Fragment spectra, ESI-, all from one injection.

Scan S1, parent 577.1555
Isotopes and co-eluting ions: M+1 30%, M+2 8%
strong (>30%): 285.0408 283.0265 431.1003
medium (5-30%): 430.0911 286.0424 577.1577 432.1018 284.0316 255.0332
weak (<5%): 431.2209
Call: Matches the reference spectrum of Kaempferitrin. Formula C27H30O14, ion [M-H]-, structure CC1OC(Oc2cc(O)c3c(=O)c(OC4OC(C)C(O)C(O)C4O)c(-c4ccc(O)cc4)oc3c2)C(O)C(O)C1O. A positional isomer or stereoisomer could give the same spectrum. Class: Flavonoids. Retention time: 0.3 min. Energy setting: 20.
Peak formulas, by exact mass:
- 577.1577 = C27H29O14- (precursor)
- 431.1003 = C21H19O10- loss of C6H10O4
- 285.0408 = C15H9O6-

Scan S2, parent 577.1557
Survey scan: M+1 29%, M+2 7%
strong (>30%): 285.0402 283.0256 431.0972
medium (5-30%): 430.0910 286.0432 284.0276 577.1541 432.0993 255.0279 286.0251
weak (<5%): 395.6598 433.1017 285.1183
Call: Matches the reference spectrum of Kaempferitrin. Formula C27H30O14, ion [M-H]-, structure CC1OC(Oc2cc(O)c3c(=O)c(OC4OC(C)C(O)C(O)C4O)c(-c4ccc(O)cc4)oc3c2)C(O)C(O)C1O. Stereochemistry is not determined. Compound class: Flavonoids. Retention time: 0.3 min. Energy setting: 20.
Peak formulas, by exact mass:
- 577.1541 = C27H29O14- (precursor)
- 431.0972 = C21H19O10- loss of C6H10O4
- 285.0402 = C15H9O6-

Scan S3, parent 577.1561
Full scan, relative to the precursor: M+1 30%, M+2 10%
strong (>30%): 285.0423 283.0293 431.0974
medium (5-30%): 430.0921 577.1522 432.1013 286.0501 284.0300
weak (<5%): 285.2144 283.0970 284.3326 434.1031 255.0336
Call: Putatively Kaempferitrin (C27H30O14, [M-H]-): CC1OC(Oc2cc(O)c3c(=O)c(OC4OC(C)C(O)C(O)C4O)c(-c4ccc(O)cc4)oc3c2)C(O)C(O)C1O No standard was run, so an isomer is possible. Retention time: 0.3 min. Energy setting: 20.
Peak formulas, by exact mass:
- 577.1522 = C27H29O14- (precursor)
- 431.0974 = C21H19O10- loss of C6H10O4
- 285.0423 = C15H9O6-
- 255.0336 = C7H11O10-

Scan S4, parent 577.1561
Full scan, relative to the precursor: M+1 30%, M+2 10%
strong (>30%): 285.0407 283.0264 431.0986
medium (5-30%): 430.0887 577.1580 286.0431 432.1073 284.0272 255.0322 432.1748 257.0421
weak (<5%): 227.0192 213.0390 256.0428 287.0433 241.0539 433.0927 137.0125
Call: [M-H]-, C27H30O14, C1(Oc2c(-c3ccc(O)cc3)oc3cc(OC4OC(C)C(O)C(O)C4O)cc(O)c3c2=O)OC(C)C(O)C(O)C1O, Kaempferitrin [level 2] Regioisomers cannot be ruled out by MS2. Retention time: 0.3 min. Energy setting: 20.
Peak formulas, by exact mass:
- 577.1580 = C27H29O14- (precursor)
- 433.0927 = C24H17O8- loss of C3H12O6
- 431.0986 = C21H19O10- loss of C6H10O4
- 287.0433 = C11H11O9-
- 285.0407 = C15H9O6-

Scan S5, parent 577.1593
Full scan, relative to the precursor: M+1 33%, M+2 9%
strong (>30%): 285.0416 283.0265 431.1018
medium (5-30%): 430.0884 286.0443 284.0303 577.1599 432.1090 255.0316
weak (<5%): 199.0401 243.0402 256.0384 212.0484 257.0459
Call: Level 2: Kaempferitrin | C27H30O14 | [M-H]- | CC1OC(Oc2cc(O)c3c(=O)c(OC4OC(C)C(O)C(O)C4O)c(-c4ccc(O)cc4)oc3c2)C(O)C(O)C1O A positional isomer or stereoisomer could give the same spectrum. Retention time: 0.2 min. Energy setting: 20.
Peak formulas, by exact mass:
- 577.1599 = C27H29O14- (precursor)
- 431.1018 = C21H19O10- loss of C6H10O4
- 285.0416 = C15H9O6-
- 257.0459 = C14H9O5-

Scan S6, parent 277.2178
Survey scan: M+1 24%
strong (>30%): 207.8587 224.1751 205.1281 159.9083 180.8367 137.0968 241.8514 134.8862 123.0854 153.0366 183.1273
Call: No confident match or formula. Retention time: 2.4 min. Energy setting: 20.

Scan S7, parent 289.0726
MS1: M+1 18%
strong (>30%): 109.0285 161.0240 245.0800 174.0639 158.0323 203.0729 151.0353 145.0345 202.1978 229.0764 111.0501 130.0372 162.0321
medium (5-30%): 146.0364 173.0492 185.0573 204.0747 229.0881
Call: Best ion formula, uncertain: C15H13O6-. Possibly formed in the source. Estimated probability 0.90. Retention time: 0.3 min. Energy setting: 20.
Peak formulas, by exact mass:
- 245.0800 = C14H13O4- loss of CO2
- 203.0729 = C12H11O3- loss of C3H2O3
- 161.0240 = C9H5O3- loss of C6H8O3
- 109.0285 = C6H5O2- loss of C9H8O4

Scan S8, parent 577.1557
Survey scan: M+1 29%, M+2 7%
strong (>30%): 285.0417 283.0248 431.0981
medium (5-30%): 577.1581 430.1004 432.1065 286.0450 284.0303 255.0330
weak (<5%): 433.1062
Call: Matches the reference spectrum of Kaempferitrin. Formula C27H30O14, ion [M-H]-, structure CC1OC(Oc2cc(O)c3c(=O)c(OC4OC(C)C(O)C(O)C4O)c(-c4ccc(O)cc4)oc3c2)C(O)C(O)C1O. Regioisomers cannot be ruled out by MS2. Retention time: 0.3 min. Energy setting: 20.
Peak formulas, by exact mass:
- 577.1581 = C27H29O14- (precursor)
- 431.0981 = C21H19O10- loss of C6H10O4
- 285.0417 = C15H9O6-

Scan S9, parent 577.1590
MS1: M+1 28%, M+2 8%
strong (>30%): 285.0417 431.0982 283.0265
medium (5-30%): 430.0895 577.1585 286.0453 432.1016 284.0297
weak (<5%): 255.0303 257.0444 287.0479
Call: [M-H]- of Kaempferitrin (C27H30O14); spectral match. CC1OC(Oc2cc(O)c3c(=O)c(OC4OC(C)C(O)C(O)C4O)c(-c4ccc(O)cc4)oc3c2)C(O)C(O)C1O A positional isomer or stereoisomer could give the same spectrum. Retention time: 0.2 min. Energy setting: 20.
Peak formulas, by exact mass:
- 577.1585 = C27H29O14- (precursor)
- 431.0982 = C21H19O10- loss of C6H10O4
- 285.0417 = C15H9O6-
- 257.0444 = C14H9O5-

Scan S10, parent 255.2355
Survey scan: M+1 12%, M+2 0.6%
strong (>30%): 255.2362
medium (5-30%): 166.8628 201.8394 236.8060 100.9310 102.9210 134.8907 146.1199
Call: Not annotated. Retention time: 2.9 min. Energy setting: 20.

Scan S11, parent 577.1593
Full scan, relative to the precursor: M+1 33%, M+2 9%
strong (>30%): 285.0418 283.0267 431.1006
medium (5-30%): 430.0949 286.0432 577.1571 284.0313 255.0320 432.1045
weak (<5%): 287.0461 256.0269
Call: Kaempferitrin, C27H30O14, [M-H]-, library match (level 2). SMILES CC1OC(Oc2cc(O)c3c(=O)c(OC4OC(C)C(O)C(O)C4O)c(-c4ccc(O)cc4)oc3c2)C(O)C(O)C1O Isomers are not excluded. Compound class: Phenylpropanoids and polyketides / Flavonoids. Retention time: 0.2 min. Energy setting: 20.
Peak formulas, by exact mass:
- 577.1571 = C27H29O14- (precursor)
- 431.1006 = C21H19O10- loss of C6H10O4
- 285.0418 = C15H9O6-

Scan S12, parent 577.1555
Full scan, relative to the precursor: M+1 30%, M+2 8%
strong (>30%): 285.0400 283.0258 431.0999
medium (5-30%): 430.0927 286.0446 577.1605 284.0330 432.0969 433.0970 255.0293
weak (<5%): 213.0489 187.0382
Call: Putatively Kaempferitrin (C27H30O14, [M-H]-): CC1OC(Oc2cc(O)c3c(=O)c(OC4OC(C)C(O)C(O)C4O)c(-c4ccc(O)cc4)oc3c2)C(O)C(O)C1O No standard was run, so an isomer is possible. Retention time: 0.3 min. Energy setting: 20.
Peak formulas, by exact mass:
- 577.1605 = C27H29O14- (precursor)
- 431.0999 = C21H19O10- loss of C6H10O4
- 285.0400 = C15H9O6-

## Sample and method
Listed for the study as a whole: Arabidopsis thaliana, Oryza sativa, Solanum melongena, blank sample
MS platform: Waters XEVO-G2QTOF
Title: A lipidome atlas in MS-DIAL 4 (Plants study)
